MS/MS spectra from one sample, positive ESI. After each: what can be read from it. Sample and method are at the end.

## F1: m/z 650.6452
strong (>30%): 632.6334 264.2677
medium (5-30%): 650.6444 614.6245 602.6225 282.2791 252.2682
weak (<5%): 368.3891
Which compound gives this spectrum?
Lipid: Cer 18:1;O2/24:0 (C42H83NO3, [M+H]+). RT = 534 s.
Annotated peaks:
m/z 650.6444 precursor
m/z 632.6334 C42H82NO2+ loss of H2O
m/z 614.6245 C42H80NO+ loss of 2 H2O
m/z 602.6225 C41H80NO+ loss of CH4O2
m/z 282.2791 C18H36NO+
m/z 264.2677 C18H34N+
m/z 252.2682 C17H34N+

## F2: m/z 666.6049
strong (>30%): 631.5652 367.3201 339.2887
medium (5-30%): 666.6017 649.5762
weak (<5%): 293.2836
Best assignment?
Lipid: DG 18:1_20:1 (C41H76O5, [M+NH4]+). RT = 508 s.
Annotated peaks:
m/z 666.6017 precursor
m/z 649.5762 C41H77O5+ loss of NH3
m/z 631.5652 C41H75O4+ loss of H2O + NH3
m/z 367.3201 C23H43O3+
m/z 339.2887 C21H39O3+

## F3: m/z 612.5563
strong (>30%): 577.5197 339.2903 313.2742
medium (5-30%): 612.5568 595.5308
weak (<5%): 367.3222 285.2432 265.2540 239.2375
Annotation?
Head-group and chain ions give diacylglycerol: DG 16:0_18:1, C37H70O5, [M+NH4]+. RT = 474 s.
Annotated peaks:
m/z 612.5568 precursor
m/z 595.5308 C37H71O5+ loss of NH3
m/z 577.5197 C37H69O4+ loss of H2O + NH3
m/z 339.2903 C21H39O3+
m/z 313.2742 C19H37O3+

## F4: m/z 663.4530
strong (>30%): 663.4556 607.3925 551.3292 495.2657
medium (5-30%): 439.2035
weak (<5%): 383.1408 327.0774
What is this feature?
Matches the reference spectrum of Tris(2,4-di-tert-butylphenyl)phosphate. Formula C42H63O4P, ion [M+H]+, structure CC(C)(C)c1ccc(OP(=O)(Oc2ccc(C(C)(C)C)cc2C(C)(C)C)Oc2ccc(C(C)(C)C)cc2C(C)(C)C)c(C(C)(C)C)c1. Compound class: Organic acids and derivatives > Organic phosphoric acids and derivatives. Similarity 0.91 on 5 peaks. RT = 459 s.
Annotated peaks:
m/z 663.4556 precursor
m/z 607.3925 C38H56O4P+ loss of C4H8
m/z 551.3292 C34H48O4P+
m/z 495.2657 C30H40O4P+
m/z 439.2035 C26H32O4P+
m/z 383.1408 C22H24O4P+

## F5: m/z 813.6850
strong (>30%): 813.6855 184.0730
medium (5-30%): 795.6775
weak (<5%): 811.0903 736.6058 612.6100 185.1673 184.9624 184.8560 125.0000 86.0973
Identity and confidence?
SM 42:2;O2, C47H93N2O6P, [M+H]+; sphingomyelin by its class-specific fragments. Only the total of carbons and double bonds is known. RT = 460 s.
Annotated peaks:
m/z 813.6855 precursor
m/z 795.6775 C47H92N2O5P+ loss of H2O
m/z 184.0730 C5H15NO4P+
m/z 125.0000 C2H6O4P+

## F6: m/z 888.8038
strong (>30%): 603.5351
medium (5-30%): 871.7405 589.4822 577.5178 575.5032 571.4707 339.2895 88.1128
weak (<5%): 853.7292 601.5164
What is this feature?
[M+NH4]+ of TG 53:3, C56H102O6 (rule-based lipid annotation). Sum composition; the individual chains are not resolved. RT = 595 s.
Annotated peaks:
m/z 603.5351 C39H71O4+
m/z 589.4822 C37H65O5+
m/z 577.5178 C37H69O4+
m/z 575.5032 C37H67O4+
m/z 339.2895 C21H39O3+
m/z 88.1128 C5H14N+

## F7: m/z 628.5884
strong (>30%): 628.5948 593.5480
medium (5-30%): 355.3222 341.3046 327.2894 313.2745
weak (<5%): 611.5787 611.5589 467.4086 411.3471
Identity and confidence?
Lipid: DG 35:0 (C38H74O5, [M+NH4]+). RT = 512 s.
Annotated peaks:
m/z 593.5480 C38H73O4+ loss of H2O + NH3
m/z 355.3222 C22H43O3+
m/z 341.3046 C21H41O3+
m/z 327.2894 C20H39O3+
m/z 313.2745 C19H37O3+

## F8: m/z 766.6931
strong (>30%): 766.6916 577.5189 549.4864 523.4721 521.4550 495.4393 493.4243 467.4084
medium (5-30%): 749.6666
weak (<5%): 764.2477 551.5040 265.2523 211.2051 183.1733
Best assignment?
Level 3: TG 44:1 | C47H88O6 | [M+NH4]+. RT = 589 s.
Annotated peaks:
m/z 766.6916 precursor
m/z 749.6666 C47H89O6+ loss of NH3
m/z 577.5189 C37H69O4+
m/z 549.4864 C35H65O4+
m/z 523.4721 C33H63O4+
m/z 521.4550 C33H61O4+
m/z 495.4393 C31H59O4+
m/z 493.4243 C31H57O4+
m/z 467.4084 C29H55O4+
m/z 211.2051 C14H27O+

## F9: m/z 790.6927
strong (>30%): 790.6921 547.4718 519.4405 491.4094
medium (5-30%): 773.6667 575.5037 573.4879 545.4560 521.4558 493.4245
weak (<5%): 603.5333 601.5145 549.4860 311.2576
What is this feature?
triacylglycerol; TG 46:3; C49H88O6; [M+NH4]+. RT = 577 s.
Annotated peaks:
m/z 790.6921 precursor
m/z 773.6667 C49H89O6+ loss of NH3
m/z 575.5037 C37H67O4+
m/z 573.4879 C37H65O4+
m/z 549.4860 C35H65O4+
m/z 547.4718 C35H63O4+
m/z 545.4560 C35H61O4+
m/z 521.4558 C33H61O4+
m/z 519.4405 C33H59O4+
m/z 493.4245 C31H57O4+
m/z 491.4094 C31H55O4+

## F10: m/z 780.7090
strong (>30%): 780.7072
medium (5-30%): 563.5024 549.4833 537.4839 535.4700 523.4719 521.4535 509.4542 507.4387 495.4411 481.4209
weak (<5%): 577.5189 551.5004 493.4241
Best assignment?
Level 3: TG 45:1 | C48H90O6 | [M+NH4]+. Sum composition; the individual chains are not resolved. RT = 600 s.
Annotated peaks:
m/z 780.7072 precursor
m/z 577.5189 C37H69O4+
m/z 563.5024 C36H67O4+
m/z 551.5004 C35H67O4+
m/z 537.4839 C34H65O4+
m/z 535.4700 C34H63O4+
m/z 523.4719 C33H63O4+
m/z 521.4535 C33H61O4+
m/z 509.4542 C32H61O4+
m/z 507.4387 C32H59O4+
m/z 495.4411 C31H59O4+
m/z 493.4241 C31H57O4+

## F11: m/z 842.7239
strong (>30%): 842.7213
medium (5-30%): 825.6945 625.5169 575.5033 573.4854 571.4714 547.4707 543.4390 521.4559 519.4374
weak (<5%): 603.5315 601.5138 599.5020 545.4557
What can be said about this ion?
triacylglycerol; TG 50:5; C53H92O6; [M+NH4]+. RT = 592 s.
Annotated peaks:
m/z 842.7213 precursor
m/z 825.6945 C53H93O6+ loss of NH3
m/z 625.5169 C41H69O4+
m/z 603.5315 C39H71O4+
m/z 599.5020 C39H67O4+
m/z 575.5033 C37H67O4+
m/z 573.4854 C37H65O4+
m/z 571.4714 C37H63O4+
m/z 547.4707 C35H63O4+
m/z 545.4557 C35H61O4+
m/z 543.4390 C35H59O4+
m/z 521.4559 C33H61O4+
m/z 519.4374 C33H59O4+

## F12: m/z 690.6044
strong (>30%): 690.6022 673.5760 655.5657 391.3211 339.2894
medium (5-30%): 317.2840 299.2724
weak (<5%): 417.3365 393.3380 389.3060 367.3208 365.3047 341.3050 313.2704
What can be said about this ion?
diacylglycerol; DG 18:1_22:3; C43H76O5; [M+NH4]+. Double-bond positions are not determined. RT = 501 s.
Annotated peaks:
m/z 690.6022 precursor
m/z 673.5760 C43H77O5+ loss of NH3
m/z 655.5657 C43H75O4+ loss of H2O + NH3
m/z 391.3211 C25H43O3+
m/z 365.3047 C23H41O3+
m/z 339.2894 C21H39O3+
m/z 317.2840 C22H37O+
m/z 299.2724 C22H35+

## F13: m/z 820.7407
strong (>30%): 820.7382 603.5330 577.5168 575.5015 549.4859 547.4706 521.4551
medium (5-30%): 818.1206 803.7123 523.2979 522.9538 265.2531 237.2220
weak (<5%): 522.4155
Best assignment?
Level 3: TG 48:2 | C51H94O6 | [M+NH4]+. RT = 605 s.
Annotated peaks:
m/z 820.7382 precursor
m/z 803.7123 C51H95O6+ loss of NH3
m/z 603.5330 C39H71O4+
m/z 577.5168 C37H69O4+
m/z 575.5015 C37H67O4+
m/z 549.4859 C35H65O4+
m/z 547.4706 C35H63O4+
m/z 522.4155 C31H56NO5+
m/z 521.4551 C33H61O4+
m/z 265.2531 C18H33O+
m/z 237.2220 C16H29O+

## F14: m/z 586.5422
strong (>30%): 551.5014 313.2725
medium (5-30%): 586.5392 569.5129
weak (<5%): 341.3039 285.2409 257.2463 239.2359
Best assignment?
Lipid: DG 16:0_16:0 (C35H68O5, [M+NH4]+). The spectrum gives chain length, not branching or attachment site. RT = 472 s.
Annotated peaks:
m/z 586.5392 precursor
m/z 569.5129 C35H69O5+ loss of NH3
m/z 551.5014 C35H67O4+ loss of H2O + NH3
m/z 313.2725 C19H37O3+

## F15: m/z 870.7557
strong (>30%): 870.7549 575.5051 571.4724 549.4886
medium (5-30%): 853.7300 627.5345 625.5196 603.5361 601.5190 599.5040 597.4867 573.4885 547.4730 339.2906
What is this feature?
Lipid: TG 52:5 (C55H96O6, [M+NH4]+). Sum composition; the individual chains are not resolved. RT = 605 s.
Annotated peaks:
m/z 870.7549 precursor
m/z 853.7300 C55H97O6+ loss of NH3
m/z 627.5345 C41H71O4+
m/z 625.5196 C41H69O4+
m/z 603.5361 C39H71O4+
m/z 601.5190 C39H69O4+
m/z 599.5040 C39H67O4+
m/z 597.4867 C39H65O4+
m/z 575.5051 C37H67O4+
m/z 573.4885 C37H65O4+
m/z 571.4724 C37H63O4+
m/z 549.4886 C35H65O4+
m/z 547.4730 C35H63O4+
m/z 339.2906 C21H39O3+

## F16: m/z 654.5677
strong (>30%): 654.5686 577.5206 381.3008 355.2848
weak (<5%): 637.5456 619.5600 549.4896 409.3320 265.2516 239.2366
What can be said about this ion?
C39H76NO6+; most likely C39H72O6 as [M+NH4]+. No structure assigned. Class: Glycerolipids. RT = 503 s.
Annotated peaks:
m/z 654.5686 precursor
m/z 577.5206 C37H69O4+ loss of C2H7NO2
m/z 381.3008 C23H41O4+
m/z 355.2848 C21H39O4+

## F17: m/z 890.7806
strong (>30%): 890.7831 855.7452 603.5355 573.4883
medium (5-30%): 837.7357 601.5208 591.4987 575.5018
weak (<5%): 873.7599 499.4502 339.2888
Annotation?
Tentative composition C55H104NO7+. RT = 555 s.
Annotated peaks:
m/z 890.7831 precursor
m/z 855.7452 C55H99O6+ loss of H2O + NH3
m/z 837.7357 C55H97O5+ loss of 2 H2O + NH3
m/z 603.5355 C39H71O4+
m/z 601.5208 C39H69O4+
m/z 591.4987 C37H67O5+
m/z 575.5018 C37H67O4+
m/z 573.4883 C37H65O4+
m/z 339.2888 C21H39O3+

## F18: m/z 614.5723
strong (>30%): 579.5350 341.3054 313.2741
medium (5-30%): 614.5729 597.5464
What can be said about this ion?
Head-group and chain ions give diacylglycerol: DG 16:0_18:0, C37H72O5, [M+NH4]+. RT = 500 s.
Annotated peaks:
m/z 614.5729 precursor
m/z 597.5464 C37H73O5+ loss of NH3
m/z 579.5350 C37H71O4+ loss of H2O + NH3
m/z 341.3054 C21H41O3+
m/z 313.2741 C19H37O3+

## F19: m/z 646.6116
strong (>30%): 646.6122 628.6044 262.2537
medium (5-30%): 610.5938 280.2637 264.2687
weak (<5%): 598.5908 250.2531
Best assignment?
C42H80NO3+; most likely C42H79NO3 as [M+H]+. No structure assigned. Class: Sphingolipids. RT = 490 s.
Annotated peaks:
m/z 646.6122 precursor
m/z 628.6044 C42H78NO2+ loss of H2O
m/z 610.5938 C42H76NO+ loss of 2 H2O
m/z 280.2637 C18H34NO+
m/z 264.2687 C18H34N+
m/z 262.2537 C18H32N+

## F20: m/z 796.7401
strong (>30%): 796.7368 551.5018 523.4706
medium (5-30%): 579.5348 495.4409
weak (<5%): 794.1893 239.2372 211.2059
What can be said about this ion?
Lipid: TG 46:0 (C49H94O6, [M+NH4]+). Sum composition; the individual chains are not resolved. RT = 617 s.
Annotated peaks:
m/z 796.7368 precursor
m/z 579.5348 C37H71O4+
m/z 551.5018 C35H67O4+
m/z 523.4706 C33H63O4+
m/z 495.4409 C31H59O4+
m/z 239.2372 C16H31O+

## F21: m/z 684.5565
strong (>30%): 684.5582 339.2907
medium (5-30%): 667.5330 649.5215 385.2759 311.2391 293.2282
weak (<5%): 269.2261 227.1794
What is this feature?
Fragments are those of a diacylglycerol. Mass fits DG 18:1_22:6, C43H70O5, as [M+NH4]+. RT = 452 s.
Annotated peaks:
m/z 684.5582 precursor
m/z 667.5330 C43H71O5+ loss of NH3
m/z 649.5215 C43H69O4+ loss of H2O + NH3
m/z 339.2907 C21H39O3+

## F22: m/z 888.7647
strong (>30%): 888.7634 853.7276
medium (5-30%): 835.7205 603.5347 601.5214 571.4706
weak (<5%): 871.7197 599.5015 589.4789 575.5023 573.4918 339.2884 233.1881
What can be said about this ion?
C55H102NO7+; most likely C55H98O7 as [M+NH4]+. No structure assigned. Class: Glycerolipids. RT = 547 s.
Annotated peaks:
m/z 888.7634 precursor
m/z 853.7276 C55H97O6+ loss of H2O + NH3
m/z 835.7205 C55H95O5+ loss of 2 H2O + NH3
m/z 603.5347 C39H71O4+
m/z 601.5214 C39H69O4+
m/z 589.4789 C37H65O5+
m/z 575.5023 C37H67O4+
m/z 571.4706 C37H63O4+

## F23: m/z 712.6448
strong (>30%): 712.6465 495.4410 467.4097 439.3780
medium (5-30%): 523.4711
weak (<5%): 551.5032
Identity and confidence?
[M+NH4]+ of TG 40:0, C43H82O6 (rule-based lipid annotation). RT = 568 s.
Annotated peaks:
m/z 712.6465 precursor
m/z 551.5032 C35H67O4+
m/z 523.4711 C33H63O4+
m/z 495.4410 C31H59O4+
m/z 467.4097 C29H55O4+
m/z 439.3780 C27H51O4+

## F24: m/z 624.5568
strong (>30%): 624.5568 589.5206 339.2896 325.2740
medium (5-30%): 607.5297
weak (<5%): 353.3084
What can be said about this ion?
Fragments are those of a diacylglycerol. Mass fits DG 17:1_18:1, C38H70O5, as [M+NH4]+. RT = 470 s.
Annotated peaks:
m/z 624.5568 precursor
m/z 607.5297 C38H71O5+ loss of NH3
m/z 589.5206 C38H69O4+ loss of H2O + NH3
m/z 339.2896 C21H39O3+
m/z 325.2740 C20H37O3+

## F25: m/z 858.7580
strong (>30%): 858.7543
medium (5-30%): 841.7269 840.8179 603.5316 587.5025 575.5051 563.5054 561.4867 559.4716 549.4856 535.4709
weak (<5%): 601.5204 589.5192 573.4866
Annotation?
Level 3: TG 51:4 | C54H96O6 | [M+NH4]+. RT = 608 s.
Annotated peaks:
m/z 858.7543 precursor
m/z 841.7269 C54H97O6+ loss of NH3
m/z 603.5316 C39H71O4+
m/z 601.5204 C39H69O4+
m/z 589.5192 C38H69O4+
m/z 587.5025 C38H67O4+
m/z 575.5051 C37H67O4+
m/z 573.4866 C37H65O4+
m/z 563.5054 C36H67O4+
m/z 561.4867 C36H65O4+
m/z 559.4716 C36H63O4+
m/z 549.4856 C35H65O4+
m/z 535.4709 C34H63O4+

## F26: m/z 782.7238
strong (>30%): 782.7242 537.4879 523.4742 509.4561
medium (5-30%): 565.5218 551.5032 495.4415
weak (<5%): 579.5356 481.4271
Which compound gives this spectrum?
Lipid: TG 45:0 (C48H92O6, [M+NH4]+). RT = 612 s.
Annotated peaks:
m/z 782.7242 precursor
m/z 565.5218 C36H69O4+
m/z 551.5032 C35H67O4+
m/z 537.4879 C34H65O4+
m/z 523.4742 C33H63O4+
m/z 509.4561 C32H61O4+
m/z 495.4415 C31H59O4+
m/z 481.4271 C30H57O4+

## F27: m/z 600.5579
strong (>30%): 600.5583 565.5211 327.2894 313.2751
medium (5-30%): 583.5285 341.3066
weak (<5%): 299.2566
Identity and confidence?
Lipid: DG 16:0_17:0 (C36H70O5, [M+NH4]+). RT = 484 s.
Annotated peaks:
m/z 600.5583 precursor
m/z 583.5285 C36H71O5+ loss of NH3
m/z 565.5211 C36H69O4+ loss of H2O + NH3
m/z 341.3066 C21H41O3+
m/z 327.2894 C20H39O3+
m/z 313.2751 C19H37O3+

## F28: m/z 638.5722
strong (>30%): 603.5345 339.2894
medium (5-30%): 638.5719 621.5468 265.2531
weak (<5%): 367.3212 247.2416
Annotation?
[M+NH4]+ of DG 18:1_18:1, C39H72O5 (rule-based lipid annotation). RT = 480 s.
Annotated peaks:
m/z 638.5719 precursor
m/z 621.5468 C39H73O5+ loss of NH3
m/z 603.5345 C39H71O4+ loss of H2O + NH3
m/z 339.2894 C21H39O3+
m/z 265.2531 C18H33O+

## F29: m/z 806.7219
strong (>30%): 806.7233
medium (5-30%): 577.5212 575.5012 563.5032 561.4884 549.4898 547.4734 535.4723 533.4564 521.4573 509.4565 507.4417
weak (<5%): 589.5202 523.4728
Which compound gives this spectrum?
triacylglycerol; TG 47:2; C50H92O6; [M+NH4]+. RT = 602 s.
Annotated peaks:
m/z 806.7233 precursor
m/z 589.5202 C38H69O4+
m/z 577.5212 C37H69O4+
m/z 575.5012 C37H67O4+
m/z 563.5032 C36H67O4+
m/z 561.4884 C36H65O4+
m/z 549.4898 C35H65O4+
m/z 547.4734 C35H63O4+
m/z 535.4723 C34H63O4+
m/z 533.4564 C34H61O4+
m/z 523.4728 C33H63O4+
m/z 521.4573 C33H61O4+
m/z 509.4565 C32H61O4+
m/z 507.4417 C32H59O4+

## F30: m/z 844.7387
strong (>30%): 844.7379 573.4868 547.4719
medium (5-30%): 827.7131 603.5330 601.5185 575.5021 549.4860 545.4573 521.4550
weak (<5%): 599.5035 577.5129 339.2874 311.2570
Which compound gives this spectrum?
triacylglycerol; TG 50:4; C53H94O6; [M+NH4]+. RT = 594 s.
Annotated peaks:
m/z 844.7379 precursor
m/z 827.7131 C53H95O6+ loss of NH3
m/z 603.5330 C39H71O4+
m/z 601.5185 C39H69O4+
m/z 599.5035 C39H67O4+
m/z 575.5021 C37H67O4+
m/z 573.4868 C37H65O4+
m/z 549.4860 C35H65O4+
m/z 547.4719 C35H63O4+
m/z 545.4573 C35H61O4+
m/z 521.4550 C33H61O4+

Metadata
Sample origin: Homo sapiens
Material: HuH-7_Lok liver cell line cells
Dose: 200 µM oleate for 24 h
Genotype: PNPLA3 I148M variant overexpression
Treatment: BSA-oleate
Strain: HuH-7_Lok
Medium: delipidated serum DMEM
Dataset: Metabolomics Workbench ST000679 - GNPS - Functional genomics study on Non Alcoholic fatty liver disease (NAFLD) - part II
MassIVE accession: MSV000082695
